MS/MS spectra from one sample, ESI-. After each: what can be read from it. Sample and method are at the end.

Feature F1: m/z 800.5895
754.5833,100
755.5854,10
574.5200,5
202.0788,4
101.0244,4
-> The ion is C44H82NO11-. Likely class: Sphingolipids. Estimated probability 0.99.
Peak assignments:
- 574.5200: C37H68NO3-
- 754.5833: C43H80NO9- (CH2O2 lost)

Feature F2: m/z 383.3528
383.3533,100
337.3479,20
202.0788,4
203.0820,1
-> The ion is C24H47O3-. Likely class: Fatty Acyls. Estimated probability 0.97.
Peak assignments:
- 337.3479: C23H45O- (CH2O2 lost)
- 383.3533: precursor

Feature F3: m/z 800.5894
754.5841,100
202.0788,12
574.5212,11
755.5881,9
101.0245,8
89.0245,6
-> The ion is C44H82NO11-. Likely class: Sphingolipids. Estimated probability 0.98.
Peak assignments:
- 89.0245: C3H5O3-
- 101.0245: C4H5O3-
- 574.5212: C37H68NO3-
- 754.5841: C43H80NO9- (CH2O2 lost)

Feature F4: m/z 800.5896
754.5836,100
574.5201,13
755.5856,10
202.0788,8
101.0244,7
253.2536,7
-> The ion is C44H82NO11-. Likely class: Sphingolipids. Estimated probability 0.98.
Peak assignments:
- 101.0244: C4H5O3-
- 253.2536: C17H33O-
- 574.5201: C37H68NO3-
- 754.5836: C43H80NO9- (CH2O2 lost)

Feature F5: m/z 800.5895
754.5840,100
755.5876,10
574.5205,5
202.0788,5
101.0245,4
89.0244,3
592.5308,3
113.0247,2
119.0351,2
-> The ion is C44H82NO11-. Likely class: Sphingolipids. Estimated probability 0.98.
Peak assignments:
- 574.5205: C37H68NO3-
- 754.5840: C43H80NO9- (CH2O2 lost)
